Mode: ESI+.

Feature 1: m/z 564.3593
74.0970 (5) 87.0446 (10)[C4H7O2+] 89.0602 (100)[C4H9O2+] 133.0861 (42)[C6H13O3+] 177.1120 (8)[C8H17O4+] 217.1977 (6)
Assignment: The ion is C24H54NO13+. (p = 1.00). It comes off at 225 s.

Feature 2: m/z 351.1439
74.0971 (26) 89.0602 (100)[C4H9O2+] 133.0862 (28)[C6H13O3+] 241.1218 (27) 245.1171 (25)[C15H17O3+] 259.1325 (30) 287.1273 (35) 305.1400 (25)[C17H21O5+ (loss of CH2O2)] 333.1340 (28)[C18H21O6+ (loss of H2O)] 351.1458 (33)[C18H23O7+ (precursor)]
Assignment: Ion C18H23O7+, likely [M+H]+ of C18H22O7; structure open. (p = 0.97). It comes off at 251 s.

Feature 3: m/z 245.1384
55.0550 (38)[C4H7+] 83.0861 (40)[C6H11+] 97.1017 (85)[C7H13+] 125.0963 (100)[C8H13O+] 143.0856 (28)[C11H11+] 157.1014 (32) 171.1168 (31) 185.0964 (26) 189.1121 (47)[C9H17O4+ (loss of C3H4O)] 199.1117 (51)
Assignment: The ion is C12H21O5+. (p = 0.98). It comes off at 258 s.

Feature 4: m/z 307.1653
100.1125 (37)[C6H14N+] 145.1011 (13)[C11H13+] 149.0235 (100)[C8H5O3+] 173.0960 (15)[C12H13O+] 215.1070 (17)[C14H15O2+ (loss of C2H8N2O2)] 247.1444 (57)[C14H19N2O2+ (loss of C2H4O2)] 248.1284 (25)[C14H18NO3+ (loss of C2H5NO)] 261.1125 (13)[C15H17O4+ (loss of CH6N2)] 265.1551 (24)[C14H21N2O3+ (loss of C2H2O)] 289.1514 (27)
Assignment: Ion C16H23N2O4+, likely [M+H]+ of C16H22N2O4; structure open. Likely class: Benzene and substituted derivatives. (p = 0.98). It comes off at 264 s.

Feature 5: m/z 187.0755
55.9351 (19) 113.9640 (9) 128.0625 (9)[C10H8+•] 131.0856 (24)[C10H11+ (loss of C2O2)] 145.1010 (13) 159.0442 (80)[C10H7O2+ (loss of C2H4)] 159.0806 (27)[C11H11O+ (loss of CO)] 159.1173 (20) 181.9507 (8) 187.0753 (100)[C12H11O2+ (precursor)]
Assignment: The ion is C12H11O2+. (p = 0.94). It comes off at 265 s.

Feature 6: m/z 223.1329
95.0862 (14)[C7H11+] 107.0858 (19)[C8H11+] 119.0857 (14)[C9H11+] 135.1170 (13)[C10H15+ (loss of C3H4O3)] 145.1011 (16)[C11H13+ (loss of C2H6O3)] 159.1169 (21)[C12H15+ (loss of CH2O2 + H2O)] 163.1117 (43)[C11H15O+ (loss of C2H4O2)] 177.1280 (11)[C12H17O+ (loss of CH2O2)] 205.1221 (16)[C13H17O2+ (loss of H2O)] 223.1323 (100)[C13H19O3+ (precursor)]
Assignment: Level 3: related to the [M+H]+ ion of Rupestonic acid, C=C(C(=O)O)C1CCC(C)C2CC(=O)C(C)=C2C1, with -C2H2 (-26.0157 Da). (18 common, 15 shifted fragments) That gives C13H18O3 ([M+H]+). The scaffold is a hypothesis. It comes off at 289 s.

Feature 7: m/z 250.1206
69.0705 (20)[C5H9+] 85.0653 (4)[C5H9O+] 105.0469 (8)[C5H10Cl+] 111.0445 (4) 122.0733 (15)[C5H13ClN+] 186.1053 (3) 204.1151 (100)[C10H19ClNO+ (loss of CH2O2)] 232.1100 (55)[C11H19ClNO2+ (loss of H2O)]
Assignment: Ion C11H21ClNO3+, likely [M+H]+ of C11H20ClNO3; structure open. Likely class: Fatty Acyls. (p = 0.97). It comes off at 295 s.
Candidates for C11H20ClNO3 [M+H]+, with the chance of each: O=C(O)CCCCC(=O)NCCCCCCl (in silico): 0.21; something else: 0.79

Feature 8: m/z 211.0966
105.0339 (91)[C7H5O+] 107.0862 (31)[C8H11+] 109.0647 (19)[C7H9O+] 119.0855 (23)[C9H11+ (loss of C2H4O4)] 133.1011 (28)[C10H13+ (loss of CH2O4)] 149.0598 (100)[C9H9O2+ (loss of C2H6O2)] 151.0752 (17)[C9H11O2+ (loss of C2H4O2)] 155.0855 (23) 169.1011 (22) 183.1172 (30)
Assignment: Ion C11H15O4+, likely [M+H]+ of C11H14O4; structure open. (p = 0.99). It comes off at 296 s.
Candidates for C11H14O4 [M+H]+, with the chance of each: 2-(2-Hydroxyethoxy)ethyl benzoate, O=C(OCCOCCO)c1ccccc1: 0.42; something else: 0.58

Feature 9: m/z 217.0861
143.0851 (7)[C11H11+ (loss of C2H2O3)] 147.0804 (10)[C10H11O+ (loss of C3H2O2)] 161.0603 (12)[C10H9O2+ (loss of C3H4O)] 161.0962 (62)[C11H13O+ (loss of C2O2)] 171.0806 (49)[C12H11O+ (loss of CH2O2)] 171.1167 (13) 175.0753 (9)[C11H11O2+ (loss of C2H2O)] 189.0911 (100)[C12H13O2+ (loss of CO)] 199.0755 (12)[C13H11O2+ (loss of H2O)] 217.0860 (76)[C13H13O3+ (precursor)]
Assignment: The ion is C13H13O3+. (p = 1.00). It comes off at 306 s.

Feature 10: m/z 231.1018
157.1012 (16)[C12H13+ (loss of C2H2O3)] 159.0805 (12)[C11H11O+ (loss of C3H4O2)] 171.0804 (25)[C12H11O+ (loss of C2H4O2)] 171.1168 (14) 173.0962 (46)[C12H13O+ (loss of C2H2O2)] 175.1122 (11)[C12H15O+ (loss of C2O2)] 185.0960 (28)[C13H13O+ (loss of CH2O2)] 185.1326 (22) 189.0910 (100)[C12H13O2+ (loss of C2H2O)] 231.1017 (80)[C14H15O3+ (precursor)]
Assignment: The ion is C14H15O3+. (p = 1.00). It comes off at 307 s.

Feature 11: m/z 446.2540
57.0704 (6)[C4H9+] 74.0971 (75)[C4H12N+] 81.0705 (3) 116.0708 (8)[C5H10NO2+] 204.1744 (5)[C14H22N+] 217.7472 (17) 222.9247 (3) 303.3366 (4) 428.2440 (38)[C25H34NO5+ (loss of H2O)] 446.2536 (100)[C25H36NO6+ (precursor)]
Assignment: C25H36NO6+ fits the precursor and fragments; [M+H]+ of C25H35NO6. Structure not assigned. It comes off at 317 s.

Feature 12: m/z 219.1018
107.0495 (51)[C7H7O+] 133.0650 (21)[C9H9O+ (loss of C4H6O2)] 135.0807 (13)[C9H11O+ (loss of C4H4O2)] 145.0650 (13)[C10H9O+ (loss of C3H6O2)] 145.1013 (21)[C11H13+ (loss of C2H2O3)] 159.0804 (19)[C11H11O+ (loss of C2H4O2)] 173.0963 (100)[C12H13O+ (loss of CH2O2)] 201.0911 (39)[C13H13O2+ (loss of H2O)] 203.1433 (15) 219.1006 (19)[C13H15O3+ (precursor)]
Assignment: The ion is C13H15O3+. (p = 1.00). It comes off at 337 s.

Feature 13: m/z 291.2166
55.0549 (48)[C4H7+] 73.0291 (21)[C3H5O2+] 83.0861 (100)[C6H11+] 91.0395 (21)[C3H7O3+] 101.0965 (17)[C6H13O+] 145.1010 (9)[C11H13+] 157.1016 (9)[C12H13+] 185.1326 (10) 245.1521 (12) 249.1394 (10)
Assignment: Ion C15H31O5+, likely [M+H]+ of C15H30O5; structure open. (p = 0.96). It comes off at 354 s.

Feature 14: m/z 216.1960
55.0549 (41)[C4H7+] 69.0705 (52)[C5H9+] 81.0705 (43)[C6H9+] 83.0861 (93)[C6H11+] 86.0970 (70) 97.1016 (62)[C7H13+] 107.0860 (40)[C8H11+] 128.1072 (47)[C7H14NO+ (loss of C5H12O)] 163.1483 (100)[C12H19+ (loss of 2 H2O + NH3)] 170.1184 (38)
Assignment: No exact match. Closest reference: 12-Hydroxy lauric acid, O=C(O)CCCCCCCCCCCO ([M+H]+ 217.1798), shifted by -0.9840 (+HN -O). 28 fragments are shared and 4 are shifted. That gives C12H25NO2 ([M+H]+). Probably O replaced by NH (such as acid to amide); the site is not known. The formula is firmer than the structure. It comes off at 367 s.

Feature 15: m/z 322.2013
74.0970 (7)[C4H12N+] 121.0651 (29)[C8H9O+] 124.0758 (18)[C7H10NO+] 138.0913 (8)[C8H12NO+] 192.1385 (8)[C12H18NO+] 220.1323 (11) 238.1437 (6)[C13H20NO3+ (loss of C5H8O)] 286.1812 (8)[C18H24NO2+ (loss of 2 H2O)] 304.1909 (37)[C18H26NO3+ (loss of H2O)] 322.2017 (100)[C18H28NO4+ (precursor)]
Assignment: The ion is C18H28NO4+. (p = 0.99). It comes off at 376 s.

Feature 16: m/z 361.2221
69.0706 (44)[C5H9+] 73.0655 (6)[C4H9O+] 74.0970 (4) 97.0653 (16)[C6H9O+] 115.0757 (100)[C6H11O2+] 119.0860 (3) 145.1012 (3) 283.1323 (3) 297.1476 (5) 315.1594 (5)
Assignment: Ion C18H33O7+, likely [M+H]+ of C18H32O7; structure open. (p = 0.90). It comes off at 427 s.
Candidates for C18H32O7 [M+H]+, with the chance of each: 6-[6-(6-hydroxyhexanoyloxy)hexanoyloxy]hexanoic acid, O=C(O)CCCCCOC(=O)CCCCCOC(=O)CCCCCO: 0.16; CCCC(O)CC(=O)OC(CCC)CC(=O)OC(CCC)CC(=O)O (in silico): 0.05; something else: 0.79

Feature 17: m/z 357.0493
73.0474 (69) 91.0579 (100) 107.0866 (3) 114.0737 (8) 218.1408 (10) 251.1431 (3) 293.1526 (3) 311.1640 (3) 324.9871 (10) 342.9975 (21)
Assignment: No confident match or formula. It comes off at 434 s.

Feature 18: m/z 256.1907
57.0705 (95)[C4H9+] 74.0972 (77)[C4H12N+] 81.0704 (98)[C6H9+] 88.0760 (94)[C4H10NO+] 95.0854 (56)[C7H11+] 97.1016 (62)[C7H13+] 107.0860 (65)[C8H11+] 163.1486 (97)[C12H19+ (loss of C2H7NO3)] 238.1803 (100)[C14H24NO2+ (loss of H2O)] 245.1763 (78)
Assignment: The ion is C14H26NO3+. (p = 0.97). It comes off at 443 s.

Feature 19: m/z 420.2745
57.0707 (12)[C4H9+] 71.0861 (10)[C5H11+] 74.0970 (100)[C4H12N+] 85.1016 (4) 149.0239 (7)[C8H5O3+]
Assignment: Ion formula probably C24H38NO5+. Another ion of the same compound would help confirm this. (p = 0.70). It comes off at 458 s.

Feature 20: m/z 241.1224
107.0495 (18)[C7H7O+] 147.0442 (29)[C9H7O2+ (loss of C7H10)] 147.0806 (72)[C10H11O+ (loss of C6H6O)] 165.0912 (20)[C10H13O2+ (loss of C6H4)] 171.0801 (23)[C12H11O+ (loss of C4H6O)] 195.1176 (16)[C15H15+ (loss of CH2O2)] 213.1272 (16)[C15H17O+ (loss of CO)] 223.1131 (17)[C16H15O+ (loss of H2O)] 226.0998 (17)[C15H14O2+•] 241.1223 (100)[C16H17O2+ (precursor)]
Assignment: The ion is C16H17O2+. (p = 0.99). It comes off at 464 s.

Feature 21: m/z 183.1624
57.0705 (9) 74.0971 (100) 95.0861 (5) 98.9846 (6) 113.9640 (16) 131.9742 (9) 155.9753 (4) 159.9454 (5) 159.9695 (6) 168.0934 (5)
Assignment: No confident match or formula. It comes off at 477 s.

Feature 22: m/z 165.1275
69.0341 (9)[C4H5O+ (loss of C7H12)] 69.0705 (9)[C5H9+ (loss of C6H8O)] 81.0705 (20)[C6H9+ (loss of C5H8O)] 95.0859 (8)[C7H11+ (loss of C4H6O)] 105.0703 (14)[C8H9+ (loss of C3H8O)] 109.0651 (25)[C7H9O+ (loss of C4H8)] 119.0858 (8)[C9H11+ (loss of C2H6O)] 121.1014 (13)[C9H13+ (loss of C2H4O)] 147.1169 (7)[C11H15+ (loss of H2O)] 165.1275 (100)[C11H17O+ (precursor)]
Assignment: The ion is C11H17O+. (p = 1.00). It comes off at 479 s.

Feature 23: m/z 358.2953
51.0723 (4) 57.0706 (8)[C4H9+] 74.0971 (100)[C4H12N+] 110.0969 (5)[C7H12N+] 123.0413 (3) 303.3352 (5) 311.6679 (3)
Assignment: The ion is C20H40NO4+. (p = 0.96). It comes off at 486 s.

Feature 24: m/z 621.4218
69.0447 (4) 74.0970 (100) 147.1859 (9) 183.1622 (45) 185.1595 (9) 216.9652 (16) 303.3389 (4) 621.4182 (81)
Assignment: Unknown. It comes off at 502 s.

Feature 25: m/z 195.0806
89.0602 (6) 93.0707 (7) 95.0858 (5) 107.0862 (6) 121.1017 (7) 135.1171 (7) 149.1332 (4) 165.0700 (14)[C13H9+ (loss of CH2O)] 167.0857 (100)[C13H11+ (loss of CO)] 195.0818 (24)[C14H11O+ (precursor)]
Assignment: The ion is C14H11O+. (p = 1.00). It comes off at 508 s.

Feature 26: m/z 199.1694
55.0549 (12)[C4H7+] 55.9350 (4) 69.0705 (100)[C5H9+] 71.0498 (6)[C4H7O+] 74.0970 (55) 83.0861 (8)[C6H11+] 100.0761 (18) 111.1172 (50)[C8H15+ (loss of C4H8O2)] 128.9511 (12) 146.9616 (9)
Assignment: The ion is C12H23O2+. (p = 0.98). It comes off at 530 s.
Candidates, with the chance of each: CC(C)C(=O)OCC(C)(C)C(O)C(C)C as [M+H-H2O]+: 0.12; [(E)-6-methylhept-4-enyl] 2-methylpropanoate, CC(C)C=CCCCOC(=O)C(C)C as [M+H]+: 0.03; something else: 0.85

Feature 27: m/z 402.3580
57.0706 (7)[C4H9+] 71.0862 (4)[C5H11+] 74.0971 (18)[C4H12N+] 283.2632 (100)[C18H35O2+] 402.3578 (11)[C23H48NO4+ (precursor)]
Assignment: The ion is C23H48NO4+. (p = 0.99). It comes off at 561 s.
Candidates for C23H48NO4 [M]+, with the chance of each: 2-hexadecanoyloxyethyl-bis(2-hydroxyethyl)-methylazanium, CCCCCCCCCCCCCCCC(=O)OCC[N+](C)(CCO)CCO: 0.37; something else: 0.63

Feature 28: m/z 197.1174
57.0706 (56)[C4H9+] 95.0496 (18)[C6H7O+] 97.0289 (52)[C5H5O2+] 99.0446 (25)[C5H7O2+ (loss of C6H10O)] 123.0443 (38)[C7H7O2+ (loss of C4H10O)] 137.0961 (10)[C9H13O+ (loss of C2H4O2)] 141.0547 (100)[C7H9O3+ (loss of C4H8)] 151.1119 (27)[C10H15O+ (loss of CH2O2)] 179.1067 (58)[C11H15O2+ (loss of H2O)] 197.1171 (41)[C11H17O3+ (precursor)]
Assignment: The ion is C11H17O3+. (p = 1.00). It comes off at 570 s.

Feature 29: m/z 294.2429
71.0862 (100)[C5H11+] 74.0971 (17)[C4H12N+] 81.0705 (30)[C6H9+] 93.0703 (18)[C7H9+] 95.0861 (29)[C7H11+] 99.0809 (84)[C6H11O+] 119.0861 (19)[C9H11+] 151.1118 (35)[C10H15O+] 161.1326 (33)[C12H17+] 179.1431 (23)[C12H19O+]
Assignment: The ion is C18H32NO2+. (p = 0.99). It comes off at 578 s.

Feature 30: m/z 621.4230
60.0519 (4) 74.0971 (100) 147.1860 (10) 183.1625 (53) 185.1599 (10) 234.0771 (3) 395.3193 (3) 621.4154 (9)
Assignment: Unassigned. It comes off at 605 s.

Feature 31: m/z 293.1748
57.0706 (9)[C4H9+] 71.0864 (13)[C5H11+] 80.9486 (5) 81.0707 (5)[C6H9+] 85.1018 (6)[C6H13+] 95.0860 (10)[C7H11+] 109.1013 (5)[C8H13+] 111.0445 (5)[C6H7O2+] 149.0235 (100)[C8H5O3+] 220.2431 (8)
Assignment: Ion C17H25O4+, likely [M+H]+ of C17H24O4; structure open. (p = 0.95). It comes off at 606 s.

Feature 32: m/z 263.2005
57.0706 (100)[C4H9+] 67.0549 (10)[C5H7+] 81.0705 (15)[C6H9+] 95.0860 (13)[C7H11+] 109.1014 (10)[C8H13+] 119.0495 (8)[C8H7O+] 151.0751 (17)[C9H11O2+] 175.1119 (7)[C12H15O+ (loss of C5H12O)] 207.1375 (9) 263.2008 (20)[C17H27O2+ (precursor)]
Assignment: The ion is C17H27O2+. (p = 0.99). It comes off at 616 s.
Candidates for C17H26O2 [M+H]+, with the chance of each: COC(C)=C1C=C(C(C)(C)C)C(=O)C(C(C)(C)C)=C1: 0.12; COC=Cc1cc(C(C)(C)C)c(O)c(C(C)(C)C)c1 (in silico): 0.08; something else: 0.80

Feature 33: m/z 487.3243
50.9849 (19)[CNaO+] 64.9813 (19) 74.0970 (73) 303.3070 (24) 319.1374 (100)[C12H24NaO8+] 350.7334 (23) 429.3188 (57)[C22H46NaO6+ (loss of C2H2O2)] 452.6654 (23)
Assignment: Ion C24H48NaO8+, likely [M+Na]+ of C24H48O8; structure open. (p = 0.91). It comes off at 624 s.
Candidates for C24H48O8 [M+Na]+, with the chance of each: 3,6,9,12,15,18-Hexaoxatriacontanoic acid, CCCCCCCCCCCCOCCOCCOCCOCCOCCOCC(=O)O: 0.43; something else: 0.57

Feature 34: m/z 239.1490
57.0705 (7)[C4H9+] 69.0704 (9)[C5H9+] 71.0132 (5)[C3H3O2+] 81.0704 (8)[C6H9+] 89.0603 (100)[C4H9O2+] 95.0859 (11)[C7H11+] 109.1015 (6)[C8H13+] 133.0656 (13) 133.0861 (27)[C6H13O3+] 183.1172 (4)
Assignment: The ion is C10H23O6+. May be an in-source fragment. (p = 1.00). It comes off at 625 s.

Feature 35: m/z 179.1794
67.0549 (69)[C5H7+] 81.0705 (100)[C6H9+ (loss of C7H14)] 95.0860 (84)[C7H11+ (loss of C6H12)] 109.1016 (35)[C8H13+ (loss of C5H10)] 119.0859 (9) 123.1172 (13)[C9H15+ (loss of C4H8)] 137.0960 (10) 137.1327 (10)[C10H17+ (loss of C3H6)] 161.1325 (18) 179.1793 (9)[C13H23+ (precursor)]
Assignment: The ion is C13H23+. (p = 1.00). It comes off at 634 s.

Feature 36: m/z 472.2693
57.0706 (7)[C4H9+] 69.0706 (18)[C5H9+] 74.0971 (38) 80.9485 (3) 91.0547 (100)[C7H7+] 111.1171 (35)[C8H15+] 199.1700 (5)[C12H23O2+] 289.1230 (4) 367.1700 (4)
Assignment: The ion is C27H38NO6+. (p = 0.95). It comes off at 644 s.

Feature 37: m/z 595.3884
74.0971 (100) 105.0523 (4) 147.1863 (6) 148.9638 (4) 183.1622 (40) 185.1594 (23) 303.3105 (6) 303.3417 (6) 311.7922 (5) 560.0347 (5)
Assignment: Not annotated. It comes off at 665 s.

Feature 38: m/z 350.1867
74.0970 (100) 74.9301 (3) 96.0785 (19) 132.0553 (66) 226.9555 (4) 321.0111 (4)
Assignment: Unknown. It comes off at 677 s.

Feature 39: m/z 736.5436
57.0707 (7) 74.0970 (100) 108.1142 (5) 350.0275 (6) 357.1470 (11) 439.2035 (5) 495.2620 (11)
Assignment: No annotation. It comes off at 719 s.

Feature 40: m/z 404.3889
67.0549 (9)[C5H7+] 74.0971 (35)[C4H12N+] 81.0703 (17)[C6H9+] 82.9452 (14) 83.0862 (16)[C6H11+] 95.0857 (18)[C7H11+] 109.1014 (12)[C8H13+] 142.1592 (100)[C9H20N+] 144.1746 (29)[C9H22N+] 404.3892 (32)[C27H50NO+ (precursor)]
Assignment: amylamine-C22:3, CCC=CCC=CCC=CCCCCCCCCCCCC(=O)NCCCCC or a close isomer (C27H49NO, [M+H]+). (p = 0.90). It comes off at 722 s.
Candidates for C27H49NO [M+H]+, with the chance of each: N-nonyloctadeca-9,12,15-trienamide, CCC=CCC=CCC=CCCCCCCCC(=O)NCCCCCCCCC: 0.27; amylamine-C22:3, CCC=CCC=CCC=CCCCCCCCCCCCC(=O)NCCCCC: 0.04; something else: 0.69

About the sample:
Source given for the study: environmental samples
Mass spectrometer: Q Exactive HF
Preparation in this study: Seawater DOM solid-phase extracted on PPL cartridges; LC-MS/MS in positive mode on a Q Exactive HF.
Setting: incubation experiment E1
Material: seawater dissolved organic matter
Method: LC-MS/MS positive mode, Q Exactive HF
Extract: PPL solid-phase extraction
Study: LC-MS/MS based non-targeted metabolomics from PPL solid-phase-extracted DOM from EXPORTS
Keywords: DOM, LC-MS/MS
